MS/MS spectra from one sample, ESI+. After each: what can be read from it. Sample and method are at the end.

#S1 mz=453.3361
95.0858 20 = C7H11+, 107.0858 16 = C8H11+, 109.1013 19 = C8H13+, 119.0857 17 = C9H11+, 121.1014 18, 133.1013 16 = C10H13+, 147.1169 14 = C11H15+, 159.1168 36 = C12H15+,
173.1325 26 = C13H17+, 231.1740 17 = C16H23O+, 257.1903 20 = C18H25O+ (loss of C12H20O2), 311.2366 100 = C22H31O+ (loss of C8H14O2), 312.2413 20, 453.3362 15 = C30H45O3+ (precursor)
Annotation?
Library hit: CC(=CCCC(CO)C1CCC2(C)C3=C(CCC12C)C1(C)CCC(=O)C(C)(C)C1CC3)C(=O)O; C30H46O4; [M+H-H2O]+. Compound class: Lipids and lipid-like molecules > Prenol lipids. Retention time: 7.4 min.

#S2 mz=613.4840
67.0548 54 = C5H7+, 81.0704 100 = C6H9+, 89.0602 52, 93.0703 57 = C7H9+, 95.0859 88 = C7H11+, 105.0702 37 = C8H9+, 107.0859 51 = C8H11+, 109.1014 65 = C8H13+,
119.0856 45 = C9H11+, 121.1015 60, 133.1012 43 = C10H13+, 135.1168 45 = C10H15+, 145.1011 41 = C11H13+, 147.1169 42 = C11H15+
Which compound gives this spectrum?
Lipid DG 36:6 (C39H64O5, [M+H]+), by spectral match. Belongs to diacylglycerol. Retention time: 8.6 min.

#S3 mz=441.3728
64.0651 7, 95.0858 16 = C7H11+, 107.0857 8 = C8H11+, 109.1014 11 = C8H13+, 121.1012 10, 123.1169 8 = C9H15+, 135.1167 11 = C10H15+, 149.0959 9 = C10H13O+,
177.1636 9 = C13H21+, 189.1640 9 = C14H21+, 233.1898 10 = C16H25O+, 235.1691 14 = C15H23O2+, 287.2367 17 = C20H31O+ (loss of C10H18O), 441.3723 100 = C30H49O2+ (precursor)
Annotation?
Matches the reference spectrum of 11-oxo-alpha-amyrin. Formula C30H48O2, ion [M+H]+, structure CC1CCC2(C)CCC3(C)C(=CC(=O)C4C5(C)CCC(O)C(C)(C)C5CCC43C)C2C1C. Belongs to Prenol lipids. Retention time: 8.3 min.

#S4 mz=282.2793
55.0549 30 = C4H7+, 57.0706 55 = C4H9+, 64.0182 57, 69.0705 100 = C5H9+, 71.0861 35 = C5H11+, 81.0703 32 = C6H9+, 83.0860 97 = C6H11+ (loss of C12H25NO), 95.0859 40 = C7H11+ (loss of C11H25NO),
97.0652 31 = C6H9O+ (loss of C12H27N), 97.1015 85 = C7H13+ (loss of C11H23NO), 111.1171 40 = C8H15+ (loss of C10H21NO), 135.1168 27 = C10H15+ (loss of C8H21NO), 240.2690 45 = C16H34N+ (loss of C2H2O), 282.2783 33 = C18H36NO+ (precursor)
What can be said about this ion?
FA 18:1 amide, C18H35NO, [M+H]+ (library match). (fatty acid amide). Retention time: 9.2 min.

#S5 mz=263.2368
81.0703 67 = C6H9+ (loss of C12H22O), 95.0859 100 = C7H11+ (loss of C11H20O), 107.0858 40 = C8H11+ (loss of C10H20O), 109.1014 79 = C8H13+ (loss of C10H18O), 121.1013 43, 123.1169 50 = C9H15+ (loss of C9H16O), 135.1168 32 = C10H15+ (loss of C8H16O), 137.1324 32 = C10H17+ (loss of C8H14O),
149.1324 46 = C11H17+ (loss of C7H14O), 161.1322 22 = C12H17+ (loss of C6H14O), 163.1479 23 = C12H19+ (loss of C6H12O), 175.1480 25 = C13H19+ (loss of C5H12O), 189.1638 28 = C14H21+ (loss of C4H10O), 245.2262 29 = C18H29+ (loss of H2O)
Identity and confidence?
Lipid FA 18:2 (C18H32O2, [M+H-H2O]+), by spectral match. (fatty acid). Retention time: 7.3 min.

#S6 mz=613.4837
67.0549 71 = C5H7+, 69.0705 39 = C5H9+, 81.0704 94 = C6H9+, 93.0703 48 = C7H9+, 95.0859 100 = C7H11+, 107.0859 48 = C8H11+, 109.1015 59 = C8H13+, 119.0858 37 = C9H11+,
121.1014 59, 133.1014 50 = C10H13+, 135.1168 46 = C10H15+, 147.1165 35 = C11H15+, 159.1167 43 = C12H15+, 161.1327 34 = C12H17+
Annotation?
C39H64O5, seen as [M+H]+: DG 36:6. Compound class: diacylglycerol. Retention time: 8.5 min.

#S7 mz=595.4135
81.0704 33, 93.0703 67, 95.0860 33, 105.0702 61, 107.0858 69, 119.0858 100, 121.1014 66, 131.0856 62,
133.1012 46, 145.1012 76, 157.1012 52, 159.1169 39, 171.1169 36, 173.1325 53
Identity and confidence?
No annotation. Retention time: 9.0 min.

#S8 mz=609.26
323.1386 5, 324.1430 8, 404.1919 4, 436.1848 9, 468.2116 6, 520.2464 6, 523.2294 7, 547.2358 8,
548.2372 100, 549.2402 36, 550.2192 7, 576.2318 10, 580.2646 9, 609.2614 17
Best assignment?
Unknown. Retention time: 7.8 min.

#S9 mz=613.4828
67.0551 61 = C5H7+, 81.0706 96 = C6H9+, 89.0603 44, 93.0705 52 = C7H9+, 95.0861 100 = C7H11+, 105.0706 42 = C8H9+, 107.0861 57 = C8H11+, 109.1017 49 = C8H13+,
119.0860 63 = C9H11+, 121.1016 41, 133.1016 63 = C10H13+, 145.1015 47 = C11H13+, 147.1169 53 = C11H15+, 159.1172 43 = C12H15+
Identity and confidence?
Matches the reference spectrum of DG 36:6: C39H64O5, ion [M+H]+. Compound class: diacylglycerol. Retention time: 8.6 min.

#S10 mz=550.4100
81.0703 38 = C6H9+, 93.0702 69 = C7H9+, 95.0859 42 = C7H11+, 105.0702 61 = C8H9+, 107.0857 70 = C8H11+, 109.1014 37 = C8H13+, 119.0856 100 = C9H11+, 121.1013 78,
131.0855 51 = C10H11+, 133.1012 51 = C10H13+, 145.1011 69 = C11H13+, 157.1010 52 = C12H13+, 159.1168 35 = C12H15+, 173.1324 36 = C13H17+
Identity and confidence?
Formula C32H52O6, ion [M+NH4]+. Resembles alisol A 24-acetate (CC(=O)OC(C(O)CC(C)C1=C2CC(O)C3C4(C)CCC(=O)C(C)(C)C4CCC3(C)C2(C)CC1)C(C)(C)O) but not peak for peak; possibly an isomer. Class: Prenol lipids. Retention time: 9.0 min.

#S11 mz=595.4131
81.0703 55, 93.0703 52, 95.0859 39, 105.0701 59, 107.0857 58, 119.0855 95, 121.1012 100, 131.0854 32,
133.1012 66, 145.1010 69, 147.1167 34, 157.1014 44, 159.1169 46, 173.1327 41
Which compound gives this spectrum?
Unassigned. Retention time: 9.2 min.

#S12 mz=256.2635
57.0705 8 = C4H9+ (loss of C12H25NO), 69.0705 3 = C5H9+ (loss of C11H25NO), 71.0861 5 = C5H11+ (loss of C11H23NO), 72.0813 3 = C4H10N+ (loss of C12H24O), 74.0606 4 = C3H8NO+ (loss of C13H26), 81.0703 2 = C6H9+ (loss of C10H25NO), 83.0860 2 = C6H11+ (loss of C10H23NO), 85.1015 2 = C6H13+ (loss of C10H21NO),
88.0761 20 = C4H10NO+ (loss of C12H24), 102.0916 13 = C5H12NO+ (loss of C11H22), 115.9641 2, 116.1071 4 = C6H14NO+ (loss of C10H20), 233.8991 2, 256.2632 100 = C16H34NO+ (precursor)
What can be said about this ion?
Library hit: Palmitamide; C16H33NO; [M+H]+; CCCCCCCCCCCCCCCC(N)=O. Chain, branch and double-bond positions are not determined. Belongs to Lipids and lipid-like molecules / Fatty Acyls. Retention time: 7.2 min.

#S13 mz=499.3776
81.0704 10 = C6H9+, 95.0860 34 = C7H11+, 107.0859 13 = C8H11+, 109.1016 23 = C8H13+, 119.0856 17 = C9H11+, 121.1016 25, 133.1014 13 = C10H13+, 135.1169 25 = C10H15+,
147.1169 12 = C11H15+, 149.1325 11 = C11H17+, 163.1483 14 = C12H19+, 189.1639 31 = C14H21+, 191.1796 100 = C14H23+, 203.1796 62 = C15H23+
What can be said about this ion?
Neutral formula C32H50O4 ([M+H]+); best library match Ursolic acid 3-acetate, SMILES CC(=O)OC1CCC2(C)C(CCC3(C)C2CC=C2C4C(C)C(C)CCC4(C(=O)O)CCC23C)C1(C)C. Ambiguous: Oleanolic acid 3-acetate (CC(=O)OC1CCC2(C)C(CCC3(C)C2CC=C2C4CC(C)(C)CCC4(C(=O)O)CCC23C)C1(C)C) fits too. Class: Prenol lipids. Retention time: 7.8 min.

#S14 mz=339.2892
55.0549 47 = C4H7+, 57.0342 38 = C3H5O+, 57.0706 41 = C4H9+, 67.0549 36 = C5H7+, 69.0705 100 = C5H9+, 71.0861 24 = C5H11+, 81.0703 59 = C6H9+, 83.0860 82 = C6H11+,
93.0703 23 = C7H9+, 95.0859 66 = C7H11+, 97.1015 55 = C7H13+, 109.1014 32 = C8H13+, 121.1013 32, 135.1169 27 = C10H15+
Identity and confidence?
[M+H-H2O]+ of MG 18:1, C21H40O4; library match, given at the level the spectrum supports. Compound class: monoacylglycerol. Retention time: 7.5 min.

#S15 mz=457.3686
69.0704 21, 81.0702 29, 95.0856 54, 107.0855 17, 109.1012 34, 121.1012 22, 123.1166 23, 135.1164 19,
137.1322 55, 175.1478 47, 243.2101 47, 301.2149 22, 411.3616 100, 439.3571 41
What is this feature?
Unassigned. Retention time: 8.2 min.

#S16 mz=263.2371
67.0549 47 = C5H7+ (loss of C13H24O), 81.0704 93 = C6H9+ (loss of C12H22O), 93.0703 26 = C7H9+ (loss of C11H22O), 95.0859 100 = C7H11+ (loss of C11H20O), 107.0859 30 = C8H11+ (loss of C10H20O), 109.1015 68 = C8H13+ (loss of C10H18O), 119.0857 25 = C9H11+ (loss of C9H20O), 121.1013 29,
123.1170 36 = C9H15+ (loss of C9H16O), 133.1012 30 = C10H13+ (loss of C8H18O), 135.1169 24 = C10H15+ (loss of C8H16O), 147.1166 27 = C11H15+ (loss of C7H16O), 245.2262 41 = C18H29+ (loss of H2O), 263.2368 27 = C18H31O+ (precursor)
What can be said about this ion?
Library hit: 2,4,6-Tri-tert-butylphenol; C18H30O; [M+H]+; CC(C)(C)c1cc(C(C)(C)C)c(O)c(C(C)(C)C)c1. Class: Benzenoids > Benzene and substituted derivatives. Retention time: 7.4 min.

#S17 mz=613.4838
67.0549 64 = C5H7+, 69.0705 34 = C5H9+, 81.0704 100 = C6H9+, 93.0703 46 = C7H9+, 95.0860 97 = C7H11+, 107.0859 45 = C8H11+, 109.1015 64 = C8H13+, 119.0858 34 = C9H11+,
121.1015 56, 133.1014 43 = C10H13+, 135.1170 41 = C10H15+, 145.1012 33 = C11H13+, 147.1170 39 = C11H15+, 159.1169 33 = C12H15+
What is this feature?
[M+H]+ of DG 36:6, C39H64O5; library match, given at the level the spectrum supports. (diacylglycerol). Retention time: 8.7 min.

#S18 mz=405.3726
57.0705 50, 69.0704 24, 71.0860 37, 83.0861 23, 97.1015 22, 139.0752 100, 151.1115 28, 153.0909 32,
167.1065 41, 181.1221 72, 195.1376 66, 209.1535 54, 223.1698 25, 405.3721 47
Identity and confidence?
Unassigned. Retention time: 9.2 min.

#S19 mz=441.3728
64.0776 30, 69.0706 35 = C5H9+, 81.0705 66 = C6H9+, 95.0860 100 = C7H11+, 107.0859 47 = C8H11+, 109.1015 73 = C8H13+, 119.0858 34 = C9H11+, 121.1015 43,
123.1171 40 = C9H15+, 133.1013 31 = C10H13+, 135.1168 41 = C10H15+, 137.1326 41, 147.1169 32 = C11H15+, 149.1325 40 = C11H17+
What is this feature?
Protopanaxatriol, C30H52O4, [M+H-2H2O]+, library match (level 2). SMILES CC(C)=CCCC(C)(O)C1CCC2(C)C1C(O)CC1C3(C)CCC(O)C(C)(C)C3C(O)CC12C. Compound class: Lipids and lipid-like molecules / Prenol lipids. Retention time: 7.9 min.

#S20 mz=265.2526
55.0549 33 = C4H7+, 57.0706 32 = C4H9+, 67.0549 48 = C5H7+ (loss of C13H26O), 69.0705 100 = C5H9+ (loss of C13H24O), 81.0704 61 = C6H9+ (loss of C12H24O), 83.0860 82 = C6H11+ (loss of C12H22O), 93.0703 27 = C7H9+ (loss of C11H24O), 95.0860 82 = C7H11+ (loss of C11H22O),
97.1016 59 = C7H13+ (loss of C11H20O), 109.1014 43 = C8H13+ (loss of C10H20O), 111.1171 26 = C8H15+ (loss of C10H18O), 121.1013 63, 135.1167 45 = C10H15+ (loss of C8H18O), 265.2524 27 = C18H33O+ (precursor)
Best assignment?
Lipid FA 18:1 (C18H34O2, [M+H-H2O]+), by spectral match. Class: fatty acid. Retention time: 7.6 min.

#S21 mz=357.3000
57.0706 45 = C4H9+, 67.0549 51 = C5H7+, 69.0705 72 = C5H9+, 81.0704 71 = C6H9+, 83.0861 71 = C6H11+, 93.0702 29 = C7H9+, 95.0860 95 = C7H11+, 97.0653 28 = C6H9O+,
97.1014 46 = C7H13+, 107.0857 50 = C8H11+, 109.1015 50 = C8H13+, 121.1015 100, 135.1170 85 = C10H15+, 149.1324 46 = C11H17+
Which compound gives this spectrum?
C21H40O4, seen as [M+H]+: MG 18:1. (monoacylglycerol). Retention time: 7.6 min.

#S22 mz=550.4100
81.0707 39 = C6H9+, 93.0706 67 = C7H9+, 95.0863 36 = C7H11+, 105.0706 60 = C8H9+, 107.0862 66 = C8H11+, 109.1019 29 = C8H13+, 119.0862 100 = C9H11+, 121.1017 80,
131.0861 54 = C10H11+, 133.1018 45 = C10H13+, 145.1017 77 = C11H13+, 157.1018 47 = C12H13+, 159.1174 35 = C12H15+, 173.1330 37 = C13H17+
What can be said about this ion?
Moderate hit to alisol A 24-acetate, CC(=O)OC(C(O)CC(C)C1=C2CC(O)C3C4(C)CCC(=O)C(C)(C)C4CCC3(C)C2(C)CC1)C(C)(C)O; C32H52O6 as [M+NH4]+. The formula is firmer than the structure. Belongs to Prenol lipids. Retention time: 9.0 min.

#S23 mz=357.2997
57.0706 43 = C4H9+, 67.0548 43 = C5H7+, 69.0704 68 = C5H9+, 81.0704 70 = C6H9+, 83.0860 60 = C6H11+, 93.0702 41 = C7H9+, 95.0859 84 = C7H11+, 97.0653 27 = C6H9O+,
97.1015 45 = C7H13+, 107.0857 46 = C8H11+, 109.1014 55 = C8H13+, 121.1013 100, 135.1168 82 = C10H15+, 149.1325 33 = C11H17+
What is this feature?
C21H40O4, seen as [M+H]+: MG 18:1. Double-bond position and branching are not determined. Belongs to monoacylglycerol. Retention time: 7.5 min.

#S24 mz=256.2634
57.0705 7 = C4H9+ (loss of C12H25NO), 69.0705 2 = C5H9+ (loss of C11H25NO), 71.0860 4 = C5H11+ (loss of C11H23NO), 72.0813 1, 74.0605 5 = C3H8NO+ (loss of C13H26), 83.0859 2 = C6H11+ (loss of C10H23NO), 85.1017 2 = C6H13+ (loss of C10H21NO), 88.0761 17 = C4H10NO+ (loss of C12H24),
95.0857 1 = C7H11+ (loss of C9H23NO), 100.0761 1 = C5H10NO+ (loss of C11H24), 102.0916 11 = C5H12NO+ (loss of C11H22), 116.1070 4 = C6H14NO+ (loss of C10H20), 130.1227 2 = C7H16NO+ (loss of C9H18), 256.2632 100 = C16H34NO+ (precursor)
Best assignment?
[M+H]+ of Palmitamide (C16H33NO); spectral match. CCCCCCCCCCCCCCCC(N)=O Branching and double-bond position are not determined by this spectrum. Compound class: Lipids and lipid-like molecules / Fatty Acyls. Retention time: 7.2 min.

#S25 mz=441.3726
69.0705 54 = C5H9+, 81.0704 71 = C6H9+, 93.0704 43 = C7H9+, 95.0859 100 = C7H11+, 107.0859 74 = C8H11+, 109.1014 93 = C8H13+, 119.0857 38 = C9H11+, 121.1014 67,
123.1169 46 = C9H15+, 133.1014 45 = C10H13+, 135.1169 61 = C10H15+, 147.1167 49 = C11H15+, 149.1325 37 = C11H17+, 189.1640 41 = C14H21+
Annotation?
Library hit: Protopanaxatriol; C30H52O4; [M+H-2H2O]+; CC(C)=CCCC(C)(O)C1CCC2(C)C1C(O)CC1C3(C)CCC(O)C(C)(C)C3C(O)CC12C. Belongs to Lipids and lipid-like molecules / Prenol lipids. Retention time: 8.0 min.

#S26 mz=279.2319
55.0549 7 = C4H7+, 57.0705 7 = C4H9+, 67.0548 81 = C5H7+, 69.0705 12 = C5H9+, 81.0703 100 = C6H9+ (loss of C12H22O2), 83.0861 8 = C6H11+ (loss of C12H20O2), 93.0703 12 = C7H9+ (loss of C11H22O2), 95.0859 95 = C7H11+ (loss of C11H20O2),
107.0856 9 = C8H11+ (loss of C10H20O2), 109.1014 41 = C8H13+ (loss of C10H18O2), 121.1011 10, 123.1170 15 = C9H15+ (loss of C9H16O2), 135.1167 9 = C10H15+ (loss of C8H16O2), 149.0232 15
Best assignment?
FA 18:2;O, C18H32O3, [M+H-H2O]+ (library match). Class: fatty acid. Retention time: 7.2 min.

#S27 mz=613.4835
67.0548 67 = C5H7+, 69.0704 33 = C5H9+, 81.0704 100 = C6H9+, 93.0703 51 = C7H9+, 95.0859 95 = C7H11+, 107.0858 46 = C8H11+, 109.1014 56 = C8H13+, 119.0856 38 = C9H11+,
121.1014 52, 133.1012 40 = C10H13+, 135.1168 43 = C10H15+, 145.1011 33 = C11H13+, 147.1168 42 = C11H15+, 159.1168 37 = C12H15+
What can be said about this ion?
DG 36:6, C39H64O5, [M+H]+ (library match). Belongs to diacylglycerol. Retention time: 8.4 min.

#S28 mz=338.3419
55.0550 32 = C4H7+, 57.0706 74 = C4H9+, 69.0705 100 = C5H9+, 71.0861 49 = C5H11+, 81.0704 48 = C6H9+, 83.0861 94 = C6H11+, 95.0859 51 = C7H11+, 97.1015 77 = C7H13+,
100.0760 28 = C5H10NO+, 109.1015 32 = C8H13+, 111.1171 36 = C8H15+, 114.0916 29 = C6H12NO+, 121.1013 40, 135.1168 39 = C10H15+
Annotation?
Lipid FA 22:1 amide (C22H43NO, [M+H]+), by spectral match. (fatty acid amide). Retention time: 8.4 min.

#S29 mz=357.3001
55.0550 36 = C4H7+, 57.0706 46 = C4H9+, 67.0549 50 = C5H7+, 69.0705 80 = C5H9+, 81.0704 75 = C6H9+, 83.0860 75 = C6H11+, 93.0703 44 = C7H9+, 95.0859 74 = C7H11+,
97.1016 49 = C7H13+, 107.0858 49 = C8H11+, 109.1015 50 = C8H13+, 121.1014 100, 135.1169 74 = C10H15+, 149.1325 34 = C11H17+
Best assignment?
[M+H]+ of MG 18:1, C21H40O4; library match, given at the level the spectrum supports. The chain is known only by its carbons and double bonds. (monoacylglycerol). Retention time: 7.5 min.

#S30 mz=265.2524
55.0549 36 = C4H7+, 57.0706 29 = C4H9+, 67.0548 49 = C5H7+ (loss of C13H26O), 69.0704 100 = C5H9+ (loss of C13H24O), 81.0703 78 = C6H9+ (loss of C12H24O), 83.0860 85 = C6H11+ (loss of C12H22O), 93.0702 30 = C7H9+ (loss of C11H24O), 95.0859 82 = C7H11+ (loss of C11H22O),
97.1015 67 = C7H13+ (loss of C11H20O), 107.0858 26 = C8H11+ (loss of C10H22O), 109.1014 47 = C8H13+ (loss of C10H20O), 111.1170 28 = C8H15+ (loss of C10H18O), 121.1013 66, 135.1168 53 = C10H15+ (loss of C8H18O)
What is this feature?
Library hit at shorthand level: FA 18:1 | C18H34O2 | [M+H-H2O]+. (fatty acid). Retention time: 7.5 min.

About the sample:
Source: Euphorbiaceae
MS platform: Q-Exactive Plus
Preparation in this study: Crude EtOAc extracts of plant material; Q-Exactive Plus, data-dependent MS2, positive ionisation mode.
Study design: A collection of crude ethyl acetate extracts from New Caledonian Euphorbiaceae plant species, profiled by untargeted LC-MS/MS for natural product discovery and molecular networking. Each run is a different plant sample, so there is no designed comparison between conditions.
Extract: ethyl acetate
Method: Q-Exactive Plus, ddMS2, positive mode
Setting: New Caledonia
Material: plant crude extract
Title: New Caledonian Euphorbiaceae part1
